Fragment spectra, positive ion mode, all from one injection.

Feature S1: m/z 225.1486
> 40 %: [207.1382 [C13H19O2+ (H2O lost)]]
10–40 %: [208.1415, 189.1277 [C13H17O+ (2 H2O lost)], 149.0962 [C10H13O+ (C3H8O2 lost)], 137.0964 [C9H13O+ (C4H8O2 lost)], 123.0806 [C8H11O+], 99.0441 [C5H7O2+], 71.0494 [C4H7O+]]
≤ 10 %: [225.1486 [precursor], 184.0971, 182.1178, 167.1068 [C10H15O2+ (C3H6O lost)], 165.1275 [C11H17O+ (C2H4O2 lost)], 161.1326, 151.1121, 147.1170 [C11H15+ (C2H6O3 lost)], 139.1121, 136.1124, 135.0808 [C9H11O+ (C4H10O2 lost)], 127.0756 [C7H11O2+ (C6H10O lost)], 125.0963 [C8H13O+], 124.0758, 121.1014 [C9H13+], 121.0650 [C8H9O+], 119.0857 [C9H11+], 109.1013 [C8H13+], 109.0649 [C7H9O+], 107.0856 [C8H11+], 105.0700 [C8H9+], 99.0805 [C6H11O+], 97.0648 [C6H9O+], 95.0855 [C7H11+], 95.0492, 93.0699 [C7H9+], 83.0493 [C5H7O+], 81.0701 [C6H9+]]
Annotation?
Ion formula C13H21O3+; adduct and structure open. Confidence 1.00. Retention time: 3.0 min.

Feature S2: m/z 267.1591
> 40 %: [267.1588 [precursor], 209.1175 [C12H17O3+ (C3H6O lost)]]
10–40 %: [249.1486 [C15H21O3+ (H2O lost)], 210.1208, 191.1070 [C12H15O2+ (C3H8O2 lost)], 167.1068 [C10H15O2+], 149.0963 [C10H13O+], 125.0600 [C7H9O2+], 121.1014 [C9H13+], 101.0598 [C5H9O2+]]
≤ 10 %: [250.1526, 231.1379 [C15H19O2+ (2 H2O lost)], 207.1382 [C13H19O2+ (C2H4O2 lost)], 197.1177 [C11H17O3+ (C4H6O lost)], 189.1278 [C13H17O+ (C2H6O3 lost)], 173.0963 [C12H13O+ (C3H10O3 lost)], 171.1169 [C13H15+ (C2H8O4 lost)], 163.1118 [C11H15O+], 145.1014 [C11H13+], 139.1121 [C9H15O+], 131.0859 [C10H11+], 125.0963 [C8H13O+], 123.0806 [C8H11O+], 119.0857 [C9H11+], 111.0806 [C7H11O+], 109.1014 [C8H13+], 109.0650, 107.0857 [C8H11+], 105.0700 [C8H9+], 103.0754 [C5H11O2+], 99.0441 [C5H7O2+], 97.0648 [C6H9O+], 95.0856 [C7H11+], 93.0699 [C7H9+], 81.0700, 59.0496 [C3H7O+]]
What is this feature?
Ion formula C15H23O4+; adduct and structure open. Confidence 1.00. Retention time: 3.0 min.

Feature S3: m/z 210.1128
> 40 %: [210.1127 [precursor], 164.1072 [C10H14NO+ (CH2O2 lost)], 110.0602 [C6H8NO+]]
10–40 %: [151.1119 [C10H15O+ (CHNO2 lost)], 124.0760 [C7H10NO+ (C4H6O2 lost)], 101.0598 [C5H9O2+], 83.0493 [C5H7O+], 55.0547 [C4H7+]]
≤ 10 %: [193.1228, 192.1023 [C11H14NO2+ (H2O lost)], 182.1180 [C10H16NO2+ (CO lost)], 180.1022, 165.1275, 165.1104, 153.0911, 150.0915 [C9H12NO+ (C2H4O2 lost)], 149.0599 [C9H9O2+ (C2H7NO lost)], 147.1170, 136.1124 [C9H14N+ (C2H2O3 lost)], 133.1015 [C10H13+ (CH3NO3 lost)], 125.0600 [C7H9O2+ (C4H7NO lost)], 123.0807 [C8H11O+ (C3H5NO2 lost)], 120.0810 [C8H10N+ (C3H6O3 lost)], 119.0857, 111.0635, 109.0650, 107.0856 [C8H11+], 99.0441 [C5H7O2+], 95.0856 [C7H11+], 94.0652 [C6H8N+], 93.0699, 92.0495, 82.0653 [C5H8N+], 81.0700, 71.0494 [C4H7O+], 59.0496 [C3H7O+]]
Identity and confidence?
Ion formula C11H16NO3+; adduct and structure open. Confidence 0.96. Retention time: 2.8 min.

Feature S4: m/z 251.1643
> 40 %: [251.1642 [precursor], 233.1535 [C15H21O2+ (H2O lost)], 229.0747, 215.1431 [C15H19O+ (2 H2O lost)], 205.1590 [C14H21O+ (CH2O2 lost)], 191.1434 [C13H19O+ (C2H4O2 lost)], 189.1276 [C13H17O+ (C2H6O2 lost)], 173.1327 [C13H17+ (C2H6O3 lost)], 173.0964 [C12H13O+ (C3H10O2 lost)], 149.0963 [C10H13O+], 135.0807 [C9H11O+], 107.0856 [C8H11+]]
10–40 %: [191.1066 [C12H15O2+ (C3H8O lost)], 187.1485, 177.0912 [C11H13O2+ (C4H10O lost)], 175.1120 [C12H15O+ (C3H8O2 lost)], 163.1480, 153.0913, 147.1173 [C11H15+], 145.1014 [C11H13+], 137.0963 [C9H13O+], 133.1014 [C10H13+], 131.0859 [C10H11+], 123.0806 [C8H11O+], 121.1014 [C9H13+], 119.0858 [C9H11+], 115.0755, 109.0650 [C7H9O+], 105.0700 [C8H9+], 97.0649 [C6H9O+], 95.0855 [C7H11+], 93.0700 [C7H9+], 89.0597, 83.0493 [C5H7O+], 81.0701 [C6H9+], 69.0702 [C5H9+]]
Best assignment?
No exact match. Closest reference: 5-hydroxyculmorin, CC1(C)C(O)CCC2(C)C3C(O)CC2(C)C(O)C31 ([M+H-H2O]+ 237.1849), shifted by +13.9793 (+O -H2). That gives C15H23O3+. The scaffold is a hypothesis. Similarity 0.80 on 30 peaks. Retention time: 3.2 min.

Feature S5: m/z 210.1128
> 40 %: [124.0759 [C7H10NO+ (C4H6O2 lost)]]
10–40 %: [210.1127 [precursor], 192.1022 [C11H14NO2+ (H2O lost)], 164.1071 [C10H14NO+ (CH2O2 lost)]]
≤ 10 %: [168.1021 [C9H14NO2+ (C2H2O lost)], 167.0942, 165.1103, 165.0911 [C10H13O2+ (CH3NO lost)], 149.0599, 137.0964, 135.1170, 133.1015, 125.0793, 123.0806 [C8H11O+ (C3H5NO2 lost)], 122.0966, 109.1013, 107.0856, 99.0441, 96.0808, 95.0855 [C7H11+], 81.0700, 67.0546]
Annotation?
C11H16NO3+; most likely C11H15NO3 as [M+H]+. No structure assigned. Confidence 0.77. Retention time: 3.0 min.

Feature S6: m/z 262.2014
> 40 %: [227.1642 [C13H23O3+ (H2O + NH3 lost)], 209.1539 [C13H21O2+ (2 H2O + NH3 lost)], 127.1120 [C8H15O+], 109.1013 [C8H13+]]
10–40 %: [228.1676, 210.1573, 191.1434 [C13H19O+ (H9NO3 lost)], 173.1328 [C13H17+ (H11NO4 lost)], 169.1225 [C10H17O2+ (C3H11NO2 lost)], 151.1119 [C10H15O+], 149.1327 [C11H17+], 127.0756 [C7H11O2+], 123.0806 [C8H11O+], 99.0805 [C6H11O+], 71.0494 [C4H7O+]]
≤ 10 %: [227.1279, 192.1467, 167.1432 [C11H19O+ (C2H9NO3 lost)], 153.0911, 152.1152, 139.1121, 137.0964, 135.0806, 133.1015 [C10H13+], 128.1153, 125.0964 [C8H13O+], 123.1171, 121.1014 [C9H13+], 119.0858, 110.1047, 107.0856 [C8H11+], 99.0441 [C5H7O2+], 97.1012, 95.0855 [C7H11+], 93.0699 [C7H9+], 85.0649 [C5H9O+]]
Annotation?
C13H28NO4+; most likely C13H24O4 as [M+NH4]+. No structure assigned. Confidence 0.99. Retention time: 2.8 min.
Ranked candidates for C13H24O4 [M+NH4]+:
- CC(=O)CCC(O)C1(C)CCC(C(C)(C)O)O1 0.11
- none of these 0.89

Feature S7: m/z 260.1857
> 40 %: [225.1485 [C13H21O3+ (H2O + NH3 lost)], 207.1382 [C13H19O2+ (2 H2O + NH3 lost)]]
10–40 %: [208.1415, 189.1277 [C13H17O+ (H9NO3 lost)], 149.0962 [C10H13O+], 137.0964 [C9H13O+], 99.0441 [C5H7O2+]]
≤ 10 %: [226.1520, 190.1313, 167.1069, 165.1274 [C11H17O+ (C2H9NO3 lost)], 165.0911, 147.1171 [C11H15+], 138.0998, 135.0807, 127.0756 [C7H11O2+], 123.0807, 121.1013, 119.0857, 109.1012, 99.0804, 97.0649, 95.0855, 93.0699, 71.0494 [C4H7O+]]
Which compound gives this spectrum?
C13H26NO4+; most likely C13H22O4 as [M+NH4]+. No structure assigned. Confidence 0.99. Retention time: 3.0 min.

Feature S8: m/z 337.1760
> 40 %: [182.0816 [C9H12NO3+], 164.0706 [C9H10NO2+]]
10–40 %: [183.0849, 124.0760 [C7H10NO+]]
≤ 10 %: [301.1646, 283.1542 [C15H23O5+ (C2H2N2 lost)], 191.1070, 181.1225, 165.0741, 136.0760 [C8H10NO+], 95.0492]
Which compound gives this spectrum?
Ion formula C17H25N2O5+; adduct and structure open. Another ion of the same compound would help confirm this. Confidence 0.94. Retention time: 3.1 min.

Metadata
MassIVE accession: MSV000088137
